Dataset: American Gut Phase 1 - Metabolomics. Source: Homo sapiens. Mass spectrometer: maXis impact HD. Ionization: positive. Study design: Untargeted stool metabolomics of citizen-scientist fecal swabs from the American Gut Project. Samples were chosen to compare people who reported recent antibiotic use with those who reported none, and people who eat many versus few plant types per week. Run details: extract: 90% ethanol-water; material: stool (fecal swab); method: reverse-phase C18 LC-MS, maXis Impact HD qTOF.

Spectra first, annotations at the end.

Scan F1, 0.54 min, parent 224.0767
moz 123.0535, int 4;
moz 133.0543, int 5;
moz 135.0286, int 8, ion C5H3N4O+ (C3H7NO2 lost);
moz 136.0581, int 4;
moz 153.0398, int 5, ion C5H5N4O2+ (C3H5NO lost);
moz 161.0426, int 4;
moz 162.0915, int 4;
moz 168.0678, int 3;
moz 176.0631, int 3;
moz 178.0722, int 100, ion C7H8N5O+ (CH2O2 lost);
moz 179.0584, int 7;
moz 179.0771, int 13;
moz 186.1455, int 4;
moz 202.0357, int 3;
moz 206.0762, int 3;
moz 208.1373, int 4;
moz 209.0939, int 6;
moz 209.1257, int 4;
moz 224.0776, int 81, ion C8H10N5O3+ precursor
Scan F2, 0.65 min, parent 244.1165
moz 84.0807, int 1, ion C5H10N+;
moz 97.0282, int 2, ion C5H5O2+;
moz 100.0738, int 6, ion C5H10NO+;
moz 112.0737, int 6, ion C6H10NO+;
moz 117.0640, int 1;
moz 120.0792, int 18, ion C8H10N+;
moz 121.0857, int 2, ion C5H13O3+;
moz 126.0867, int 1;
moz 127.0385, int 2, ion C6H7O3+;
moz 131.0466, int 1;
moz 137.0734, int 1;
moz 142.0822, int 1;
moz 146.0570, int 1;
moz 146.0818, int 1;
moz 147.0719, int 1;
moz 148.0740, int 1, ion C9H10NO+ (C2H8O4 lost);
moz 152.0702, int 2, ion C8H10NO2+ (C3H8O3 lost);
moz 156.0691, int 1;
moz 162.0914, int 2, ion C10H12NO+ (CH6O4 lost);
moz 164.0682, int 2;
moz 166.0855, int 21, ion C9H12NO2+ (C2H6O3 lost);
moz 167.0996, int 1;
moz 178.0852, int 2, ion C10H12NO2+ (CH6O3 lost);
moz 180.0983, int 1;
moz 181.0983, int 2;
moz 184.0894, int 1;
moz 196.0959, int 8, ion C10H14NO3+ (CH4O2 lost);
moz 197.1101, int 1;
moz 207.1179, int 1;
moz 208.0955, int 21, ion C11H14NO3+ (2 H2O lost);
moz 209.0981, int 2;
moz 220.0117, int 1;
moz 225.1238, int 1;
moz 226.1094, int 13;
moz 227.1156, int 1;
moz 244.1170, int 100, ion C11H18NO5+ precursor
Scan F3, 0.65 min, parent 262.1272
moz 100.0733, int 3;
moz 112.0743, int 9, ion C6H10NO+;
moz 120.0830, int 4;
moz 124.0750, int 3;
moz 140.0673, int 3;
moz 164.0690, int 4, ion C9H10NO2+ (C2H10O4 lost);
moz 166.0842, int 5, ion C9H12NO2+ (C2H8O4 lost);
moz 180.0982, int 4;
moz 196.0939, int 5;
moz 208.0961, int 28, ion C11H14NO3+ (3 H2O lost);
moz 209.0962, int 3;
moz 226.1074, int 20, ion C11H16NO4+ (2 H2O lost);
moz 244.1175, int 100, ion C11H18NO5+ (H2O lost);
moz 245.1203, int 11;
moz 262.1240, int 3, ion C11H20NO6+ precursor
Scan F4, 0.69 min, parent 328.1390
moz 120.0785, int 21;
moz 132.0785, int 14;
moz 133.0847, int 5;
moz 143.0575, int 4;
moz 143.0717, int 3;
moz 149.0581, int 4;
moz 161.0653, int 5;
moz 166.0849, int 26, ion C9H12NO2+;
moz 167.0884, int 4;
moz 168.0670, int 4;
moz 178.0829, int 13;
moz 215.1349, int 4;
moz 244.0933, int 4;
moz 264.1219, int 15, ion C14H18NO4+ (CH2O2 + H2O lost);
moz 265.1253, int 6;
moz 292.1153, int 21, ion C15H18NO5+ (2 H2O lost);
moz 310.0421, int 4;
moz 310.1265, int 100, ion C15H20NO6+ (H2O lost);
moz 311.1297, int 16;
moz 311.1753, int 3;
moz 326.1224, int 3;
moz 328.1396, int 7, ion C15H22NO7+ precursor
Scan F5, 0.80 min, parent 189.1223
moz 83.9317, int 4;
moz 86.0952, int 74, ion C5H12N+;
moz 87.0530, int 5;
moz 109.1015, int 4;
moz 111.1008, int 4;
moz 127.0387, int 5;
moz 129.0426, int 6;
moz 132.1000, int 61, ion C6H14NO2+ (C2H3NO lost);
moz 142.0859, int 9, ion C7H12NO2+ (CH5NO lost);
moz 143.0042, int 5;
moz 143.0914, int 6;
moz 143.1173, int 100, ion C7H15N2O+ (CH2O2 lost);
moz 154.0814, int 4;
moz 160.0961, int 4;
moz 163.9402, int 3;
moz 170.0893, int 4;
moz 171.1123, int 13, ion C8H15N2O2+ (H2O lost);
moz 172.1340, int 3;
moz 174.9938, int 4;
moz 185.0721, int 4;
moz 189.1211, int 41, ion C8H17N2O3+ precursor

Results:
F1 (224.0767): Likely formula C8H9N5O3 ([M+H]+, ion C8H10N5O3+).
Possible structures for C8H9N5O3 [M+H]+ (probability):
N2-Carboxyethyl-guanine, O=C(O)CCNc1nc2nc[nH]c2c(=O)[nH]1, p=0.15
2-[(6-oxo-1,7-dihydropurin-2-yl)amino]propanoic acid, CC(Nc1nc2nc[nH]c2c(=O)[nH]1)C(=O)O, p=0.03
not listed, p=0.82
F2 (244.1165): Ion formula probably C11H18NO5+.
F3 (262.1272): Likely formula C11H19NO6 ([M+H]+, ion C11H20NO6+).
Possible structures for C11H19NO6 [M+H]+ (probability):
O=C1CCCCN1CC1(O)OC(CO)C(O)C1O (in silico), p=0.12
CC1CCC(=O)N1CC1(O)OCC(O)C(O)C1O, p=0.07
O=C1CCCCN1CC1(O)OCC(O)C(O)C1O (in silico), p=0.05
O=C1CCCCN1C1OC(CO)C(O)C(O)C1O, p=0.05
not listed, p=0.71
F4 (328.1390): Likely formula C15H21NO7 ([M+H]+, ion C15H22NO7+). Likely class: Carboxylic acids and derivatives.
F5 (189.1223): Likely formula C8H16N2O3 ([M+H]+, ion C8H17N2O3+). Likely class: Carboxylic acids and derivatives.
Possible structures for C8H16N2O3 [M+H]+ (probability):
Gly-Ile, CCC(C)C(NC(=O)CN)C(=O)O, p=0.15
Gly-Leu, CC(C)CC(NC(=O)CN)C(=O)O, p=0.12
not listed, p=0.73
